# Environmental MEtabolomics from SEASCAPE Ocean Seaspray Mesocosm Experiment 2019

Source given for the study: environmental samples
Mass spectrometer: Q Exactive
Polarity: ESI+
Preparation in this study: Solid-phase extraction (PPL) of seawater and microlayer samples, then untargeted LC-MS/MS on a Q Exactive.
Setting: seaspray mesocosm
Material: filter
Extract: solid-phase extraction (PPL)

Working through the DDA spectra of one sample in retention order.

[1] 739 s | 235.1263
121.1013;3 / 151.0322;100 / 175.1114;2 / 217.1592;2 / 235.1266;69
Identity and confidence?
Ion C13H19N2S+, likely [M+H]+ of C13H18N2S; structure open. Confidence 0.89.
Fragment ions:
151.0322 C7H7N2S+
235.1266 precursor

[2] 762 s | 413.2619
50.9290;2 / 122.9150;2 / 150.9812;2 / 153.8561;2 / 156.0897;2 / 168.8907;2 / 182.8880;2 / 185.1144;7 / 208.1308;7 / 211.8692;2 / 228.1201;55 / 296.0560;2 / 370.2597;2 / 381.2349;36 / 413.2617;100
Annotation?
Ion C19H38N2NaO6+, likely [M+Na]+ of C19H38N2O6; structure open. Confidence 0.95.
Fragment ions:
185.1144 C8H18NaO3+
208.1308 C10H19NNaO2+
228.1201 C9H19NNaO4+
381.2349 C18H34N2NaO5+
413.2617 precursor

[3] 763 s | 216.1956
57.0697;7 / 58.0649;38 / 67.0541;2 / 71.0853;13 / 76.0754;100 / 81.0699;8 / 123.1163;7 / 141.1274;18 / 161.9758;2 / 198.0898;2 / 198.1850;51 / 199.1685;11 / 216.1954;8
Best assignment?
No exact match. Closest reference: Lauric isopropanolamide, CCCCCCCCCCCC(=O)NCC(C)O ([M+H]+ 258.2428), shifted by -42.0470 (-C3H6). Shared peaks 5, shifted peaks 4. Ion C12H26NO2+, neutral C12H25NO2. Probably C3H6 fewer (shorter chain); the site is not known. The link is tentative.
Fragment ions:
57.0697 C4H9+
58.0649 C3H8N+
67.0541 C5H7+
71.0853 C5H11+
76.0754 C3H10NO+
81.0699 C6H9+
123.1163 C9H15+
141.1274 C9H17O+
198.1850 C12H24NO+
199.1685 C12H23O2+
216.1954 precursor

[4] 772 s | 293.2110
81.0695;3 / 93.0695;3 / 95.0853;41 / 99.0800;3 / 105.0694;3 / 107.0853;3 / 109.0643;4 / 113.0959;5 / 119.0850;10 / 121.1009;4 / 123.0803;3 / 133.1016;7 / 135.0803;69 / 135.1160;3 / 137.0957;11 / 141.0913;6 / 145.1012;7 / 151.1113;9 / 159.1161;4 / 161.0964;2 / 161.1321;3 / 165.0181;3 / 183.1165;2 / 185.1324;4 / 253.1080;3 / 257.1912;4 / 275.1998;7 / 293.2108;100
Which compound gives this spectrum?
Composition C18H29O3+; not identified further. Confidence 1.00.
Fragment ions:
81.0695 C6H9+
95.0853 C7H11+
99.0800 C6H11O+
105.0694 C8H9+
107.0853 C8H11+
109.0643 C7H9O+
113.0959 C7H13O+
119.0850 C9H11+
121.1009 C9H13+
123.0803 C8H11O+
133.1016 C10H13+
135.0803 C9H11O+
137.0957 C9H13O+
141.0913 C8H13O2+
145.1012 C11H13+
151.1113 C10H15O+
159.1161 C12H15+
161.1321 C12H17+
275.1998 C18H27O2+
293.2108 precursor

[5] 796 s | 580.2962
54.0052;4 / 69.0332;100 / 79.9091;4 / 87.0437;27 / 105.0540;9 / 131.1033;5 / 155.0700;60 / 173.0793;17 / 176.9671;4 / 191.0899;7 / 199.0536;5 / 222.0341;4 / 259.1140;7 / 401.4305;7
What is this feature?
Ion C26H46NO13+, likely [M+NH4]+ of C26H42O13; structure open. Confidence 0.91.
Fragment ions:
69.0332 C4H5O+
87.0437 C4H7O2+
105.0540 C4H9O3+
155.0700 C8H11O3+
176.9671 C4HO8+
Possible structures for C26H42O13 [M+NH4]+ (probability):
CCOC(=O)CC(C)OC(=O)CC(C)OC(=O)CC(C)OC(=O)CC(C)OC(=O)CC(C)OC(=O)CC(C)O (in silico): 0.21
not listed: 0.79

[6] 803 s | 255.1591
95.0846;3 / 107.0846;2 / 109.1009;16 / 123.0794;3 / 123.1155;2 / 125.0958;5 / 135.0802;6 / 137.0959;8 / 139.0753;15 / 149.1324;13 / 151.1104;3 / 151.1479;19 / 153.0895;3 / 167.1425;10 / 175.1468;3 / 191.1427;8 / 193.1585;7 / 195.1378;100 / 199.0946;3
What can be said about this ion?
Ion C14H23O4+, likely [M+H]+ of C14H22O4; structure open. Confidence 0.91.
Fragment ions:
109.1009 C8H13+
125.0958 C8H13O+
135.0802 C9H11O+
137.0959 C9H13O+
139.0753 C8H11O2+
149.1324 C11H17+
151.1479 C11H19+
167.1425 C11H19O+
191.1427 C13H19O+
193.1585 C13H21O+
195.1378 C12H19O2+

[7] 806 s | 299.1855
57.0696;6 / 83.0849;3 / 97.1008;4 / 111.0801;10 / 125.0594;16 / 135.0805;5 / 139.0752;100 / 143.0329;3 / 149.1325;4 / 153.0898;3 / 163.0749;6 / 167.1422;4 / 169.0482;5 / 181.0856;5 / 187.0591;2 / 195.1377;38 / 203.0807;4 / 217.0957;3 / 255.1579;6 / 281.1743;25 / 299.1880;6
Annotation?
Composition C16H27O5+; not identified further. Confidence 0.99.
Fragment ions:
57.0696 C4H9+
97.1008 C7H13+
111.0801 C7H11O+
125.0594 C7H9O2+
135.0805 C9H11O+
139.0752 C8H11O2+
163.0749 C10H11O2+
181.0856 C10H13O3+
195.1377 C12H19O2+
255.1579 C14H23O4+
281.1743 C16H25O4+
299.1880 precursor

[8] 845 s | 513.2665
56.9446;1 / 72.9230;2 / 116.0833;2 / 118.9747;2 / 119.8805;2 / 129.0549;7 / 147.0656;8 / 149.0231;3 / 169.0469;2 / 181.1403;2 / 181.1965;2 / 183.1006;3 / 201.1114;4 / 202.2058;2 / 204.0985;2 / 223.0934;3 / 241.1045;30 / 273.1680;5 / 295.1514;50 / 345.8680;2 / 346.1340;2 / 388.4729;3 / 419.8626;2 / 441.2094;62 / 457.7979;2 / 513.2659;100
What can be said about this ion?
Ion C24H42NaO10+, likely [M+Na]+ of C24H42O10; structure open. Confidence 0.93.
Fragment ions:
129.0549 C6H9O3+
147.0656 C6H11O4+
149.0231 C8H5O3+
183.1006 C10H15O3+
201.1114 C10H17O4+
223.0934 C10H16NaO4+
241.1045 C10H18NaO5+
295.1514 C14H24NaO5+
441.2094 C20H34NaO9+
513.2659 precursor
Possible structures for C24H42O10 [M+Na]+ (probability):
O=C(CCCCC(=O)OCCCCOC(=O)CCCCC(=O)OCCCCO)OCCCCO: 0.14
not listed: 0.86

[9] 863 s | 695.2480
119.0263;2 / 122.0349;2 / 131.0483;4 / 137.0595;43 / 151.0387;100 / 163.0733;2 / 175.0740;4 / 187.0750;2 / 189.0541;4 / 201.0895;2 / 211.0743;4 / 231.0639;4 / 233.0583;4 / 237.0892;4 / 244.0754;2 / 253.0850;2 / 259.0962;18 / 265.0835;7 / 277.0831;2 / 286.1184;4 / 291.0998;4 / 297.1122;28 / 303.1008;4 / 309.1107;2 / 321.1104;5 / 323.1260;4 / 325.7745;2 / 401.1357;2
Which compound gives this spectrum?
Composition C40H39O11+; not identified further. Confidence 0.95.
Fragment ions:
137.0595 C8H9O2+
151.0387 C8H7O3+
189.0541 C11H9O3+
211.0743 C14H11O2+
259.0962 C15H15O4+
297.1122 C18H17O4+

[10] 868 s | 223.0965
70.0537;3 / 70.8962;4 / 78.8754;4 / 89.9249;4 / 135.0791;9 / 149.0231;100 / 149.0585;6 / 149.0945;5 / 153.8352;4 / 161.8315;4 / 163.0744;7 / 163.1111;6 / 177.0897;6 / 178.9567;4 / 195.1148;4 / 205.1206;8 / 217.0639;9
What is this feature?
Ion C12H15O4+, likely [M+H]+ of C12H14O4; structure open. Confidence 0.94.
Fragment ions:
149.0231 C8H5O3+
149.0585 C9H9O2+
163.0744 C10H11O2+
Possible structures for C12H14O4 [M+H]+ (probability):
Diethyl phthalate, CCOC(=O)c1ccccc1C(=O)OCC: 0.39
Monobutyl phthalate, CCCCOC(=O)c1ccccc1C(=O)O: 0.16
not listed: 0.45

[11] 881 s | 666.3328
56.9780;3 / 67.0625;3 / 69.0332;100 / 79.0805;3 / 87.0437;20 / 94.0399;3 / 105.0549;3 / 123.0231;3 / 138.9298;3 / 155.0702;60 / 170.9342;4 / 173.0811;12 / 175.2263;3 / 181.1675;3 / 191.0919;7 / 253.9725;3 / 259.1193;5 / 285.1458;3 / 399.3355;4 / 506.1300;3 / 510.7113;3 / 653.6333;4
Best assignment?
Ion C30H52NO15+, likely [M+NH4]+ of C30H48O15; structure open. Confidence 0.93.
Fragment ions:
69.0332 C4H5O+
87.0437 C4H7O2+
155.0702 C8H11O3+
173.0811 C8H13O4+
191.0919 C8H15O5+
Possible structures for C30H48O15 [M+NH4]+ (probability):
CCOC(=O)CC(C)OC(=O)CC(C)OC(=O)CC(C)OC(=O)CC(C)OC(=O)CC(C)OC(=O)CC(C)OC(=O)CC(C)O (in silico): 0.17
not listed: 0.83

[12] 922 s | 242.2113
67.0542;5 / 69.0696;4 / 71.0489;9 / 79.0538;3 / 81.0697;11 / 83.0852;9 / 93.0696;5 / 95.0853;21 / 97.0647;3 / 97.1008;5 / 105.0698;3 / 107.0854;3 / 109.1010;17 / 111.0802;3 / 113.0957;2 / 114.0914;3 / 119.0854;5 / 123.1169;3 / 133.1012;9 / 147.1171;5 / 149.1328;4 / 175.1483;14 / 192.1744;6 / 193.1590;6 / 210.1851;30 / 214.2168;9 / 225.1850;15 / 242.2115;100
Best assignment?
Composition C14H28NO2+; not identified further. Confidence 1.00.
Fragment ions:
67.0542 C5H7+
69.0696 C5H9+
71.0489 C4H7O+
79.0538 C6H7+
81.0697 C6H9+
83.0852 C6H11+
93.0696 C7H9+
95.0853 C7H11+
97.0647 C6H9O+
97.1008 C7H13+
105.0698 C8H9+
107.0854 C8H11+
109.1010 C8H13+
111.0802 C7H11O+
113.0957 C7H13O+
114.0914 C6H12NO+
119.0854 C9H11+
123.1169 C9H15+
133.1012 C10H13+
147.1171 C11H15+
149.1328 C11H17+
175.1483 C13H19+
192.1744 C13H22N+
193.1590 C13H21O+
210.1851 C13H24NO+
214.2168 C13H28NO+
225.1850 C14H25O2+
242.2115 precursor

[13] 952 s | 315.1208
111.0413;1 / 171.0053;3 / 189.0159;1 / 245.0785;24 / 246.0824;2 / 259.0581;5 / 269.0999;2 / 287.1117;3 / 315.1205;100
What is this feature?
Ion C16H20NaO5+, likely [M+Na]+ of C16H20O5; structure open. Confidence 0.96.
Fragment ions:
111.0413 C4H8NaO2+
245.0785 C12H14NaO4+
259.0581 C12H12NaO5+
315.1205 precursor
Possible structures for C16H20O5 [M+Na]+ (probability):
CCCCOC(=O)c1ccccc1C(=O)OCC1(C)CO1 (in silico): 0.08
2-O-butanoyl 1-O-butyl benzene-1,2-dicarboxylate, CCCCOC(=O)c1ccccc1C(=O)OC(=O)CCC: 0.07
not listed: 0.85

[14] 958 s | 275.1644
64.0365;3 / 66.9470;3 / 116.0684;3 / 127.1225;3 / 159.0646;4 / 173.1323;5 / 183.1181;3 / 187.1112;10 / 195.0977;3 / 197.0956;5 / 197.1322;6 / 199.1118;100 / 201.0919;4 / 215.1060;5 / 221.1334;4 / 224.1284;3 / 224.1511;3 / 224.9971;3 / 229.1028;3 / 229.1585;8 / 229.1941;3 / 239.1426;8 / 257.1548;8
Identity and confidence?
Ion C17H23O3+, likely [M+H]+ of C17H22O3; structure open. Confidence 0.90.
Fragment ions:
173.1323 C13H17+
187.1112 C13H15O+
197.0956 C14H13O+
197.1322 C15H17+
199.1118 C14H15O+
215.1060 C14H15O2+
229.1585 C16H21O+
239.1426 C17H19O+

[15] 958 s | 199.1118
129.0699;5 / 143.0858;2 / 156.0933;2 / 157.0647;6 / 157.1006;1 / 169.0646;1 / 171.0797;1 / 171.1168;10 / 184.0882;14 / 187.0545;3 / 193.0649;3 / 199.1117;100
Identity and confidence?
Composition C14H15O+; not identified further. Confidence 1.00.
Fragment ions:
129.0699 C10H9+
143.0858 C11H11+
156.0933 C12H12+•
157.0647 C11H9O+
157.1006 C12H13+
169.0646 C12H9O+
171.0797 C12H11O+
171.1168 C13H15+
184.0882 C13H12O+•
199.1117 precursor

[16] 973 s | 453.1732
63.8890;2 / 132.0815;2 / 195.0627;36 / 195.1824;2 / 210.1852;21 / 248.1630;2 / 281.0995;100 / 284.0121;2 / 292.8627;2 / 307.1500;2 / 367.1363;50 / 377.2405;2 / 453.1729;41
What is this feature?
Ion C20H30NaO10+, likely [M+Na]+ of C20H30O10; structure open. Confidence 0.98.
Fragment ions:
195.0627 C8H12NaO4+
281.0995 C12H18NaO6+
367.1363 C16H24NaO8+
453.1729 precursor
Possible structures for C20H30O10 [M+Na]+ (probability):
CC1CC(=O)OC(C)CC(=O)OC(C)CC(=O)OC(C)CC(=O)OC(C)CC(=O)O1: 0.45
COCOC1C=CC(=O)OC(C)CC(=O)OC(C)C(OCOC)C=CC(=O)OC1C: 0.06
CCC1OC(=O)C(CC)OC(=O)C(CC)OC(=O)C(CC)OC(=O)C(CC)OC1=O: 0.04
not listed: 0.45

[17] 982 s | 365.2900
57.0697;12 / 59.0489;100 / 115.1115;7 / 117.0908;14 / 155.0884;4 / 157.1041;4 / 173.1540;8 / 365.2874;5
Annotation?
Ion C19H41O6+, likely [M+H]+ of C19H40O6; structure open. Class: Organooxygen compounds. Confidence 0.97.
Fragment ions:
57.0697 C4H9+
59.0489 C3H7O+
115.1115 C7H15O+
117.0908 C6H13O2+
173.1540 C10H21O2+
365.2874 precursor
Possible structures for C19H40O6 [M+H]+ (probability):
5,8,11,14-tetramethyl-4,7,10,13,16-pentaoxaicosan-2-ol, CCCCOCC(C)OCC(C)OCC(C)OCC(C)OCC(C)O: 0.08
CCCCOC(C)COC(C)COC(C)COC(C)COC(C)CO: 0.06
not listed: 0.86

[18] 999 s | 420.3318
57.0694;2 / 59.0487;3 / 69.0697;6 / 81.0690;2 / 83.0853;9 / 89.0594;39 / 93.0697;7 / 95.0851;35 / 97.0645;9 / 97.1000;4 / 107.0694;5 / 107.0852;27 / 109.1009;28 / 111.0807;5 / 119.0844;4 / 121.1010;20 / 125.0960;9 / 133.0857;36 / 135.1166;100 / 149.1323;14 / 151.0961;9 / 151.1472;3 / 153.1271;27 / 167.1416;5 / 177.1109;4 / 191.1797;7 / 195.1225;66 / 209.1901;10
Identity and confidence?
Ion C22H46NO6+, likely [M+NH4]+ of C22H42O6; structure open. Confidence 0.91.
Fragment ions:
69.0697 C5H9+
83.0853 C6H11+
93.0697 C7H9+
95.0851 C7H11+
97.0645 C6H9O+
107.0694 C4H11O3+
107.0852 C8H11+
109.1009 C8H13+
111.0807 C7H11O+
121.1010 C9H13+
125.0960 C8H13O+
135.1166 C10H15+
149.1323 C11H17+
151.0961 C6H15O4+
153.1271 C10H17O+
191.1797 C14H23+
195.1225 C8H19O5+
209.1901 C14H25O+

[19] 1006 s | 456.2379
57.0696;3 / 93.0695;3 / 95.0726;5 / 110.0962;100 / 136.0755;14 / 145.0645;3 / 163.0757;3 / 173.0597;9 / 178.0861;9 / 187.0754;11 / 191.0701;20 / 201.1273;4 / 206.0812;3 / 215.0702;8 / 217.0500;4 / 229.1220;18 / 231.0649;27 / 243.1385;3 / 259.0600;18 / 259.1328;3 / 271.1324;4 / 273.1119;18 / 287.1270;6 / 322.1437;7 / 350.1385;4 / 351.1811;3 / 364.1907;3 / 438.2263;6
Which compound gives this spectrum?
Ion formula probably C26H34NO6+. Confidence 0.79.
Fragment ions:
110.0962 C7H12N+
136.0755 C8H10NO+
173.0597 C11H9O2+
178.0861 C10H12NO2+
187.0754 C12H11O2+
191.0701 C11H11O3+
215.0702 C13H11O3+
229.1220 C15H17O2+
231.0649 C13H11O4+
259.0600 C14H11O5+
271.1324 C17H19O3+
273.1119 C16H17O4+
287.1270 C17H19O4+
322.1437 C20H20NO3+
438.2263 C26H32NO5+

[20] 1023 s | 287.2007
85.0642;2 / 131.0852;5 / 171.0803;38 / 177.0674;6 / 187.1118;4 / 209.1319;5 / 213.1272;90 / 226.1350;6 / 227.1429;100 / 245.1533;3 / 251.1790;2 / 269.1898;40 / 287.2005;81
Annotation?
Composition C19H27O2+; not identified further. Confidence 1.00.
Fragment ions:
131.0852 C10H11+
171.0803 C12H11O+
209.1319 C16H17+
213.1272 C15H17O+
227.1429 C16H19O+
269.1898 C19H25O+
287.2005 precursor

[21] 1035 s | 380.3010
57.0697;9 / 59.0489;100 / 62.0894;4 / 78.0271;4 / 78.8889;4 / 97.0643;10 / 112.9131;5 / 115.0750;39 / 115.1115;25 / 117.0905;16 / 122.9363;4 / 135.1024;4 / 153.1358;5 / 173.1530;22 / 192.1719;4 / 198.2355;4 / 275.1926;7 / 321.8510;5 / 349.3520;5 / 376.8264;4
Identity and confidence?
Ion C19H42NO6+, likely [M+NH4]+ of C19H38O6; structure open. Confidence 0.96.
Fragment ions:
57.0697 C4H9+
59.0489 C3H7O+
97.0643 C6H9O+
115.0750 C6H11O2+
115.1115 C7H15O+
117.0905 C6H13O2+
173.1530 C10H21O2+

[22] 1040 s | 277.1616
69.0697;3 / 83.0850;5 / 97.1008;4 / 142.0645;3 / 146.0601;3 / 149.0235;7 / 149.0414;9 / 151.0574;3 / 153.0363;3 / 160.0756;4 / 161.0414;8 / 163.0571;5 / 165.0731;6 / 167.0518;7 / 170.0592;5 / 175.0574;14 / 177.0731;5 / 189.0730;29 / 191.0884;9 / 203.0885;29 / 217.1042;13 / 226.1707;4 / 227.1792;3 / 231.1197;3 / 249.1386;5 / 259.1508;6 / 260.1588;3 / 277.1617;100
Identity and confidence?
Composition C17H25OS+; not identified further. Confidence 0.91.
Fragment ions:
69.0697 C5H9+
83.0850 C6H11+
97.1008 C7H13+
149.0414 C9H9S+
151.0574 C9H11S+
153.0363 C8H9OS+
161.0414 C10H9S+
163.0571 C10H11S+
165.0731 C10H13S+
167.0518 C9H11OS+
175.0574 C11H11S+
177.0731 C11H13S+
189.0730 C12H13S+
191.0884 C12H15S+
203.0885 C13H15S+
217.1042 C14H17S+
226.1707 C17H22+•
227.1792 C17H23+
231.1197 C15H19S+
259.1508 C17H23S+
260.1588 C17H24S+•
277.1617 precursor
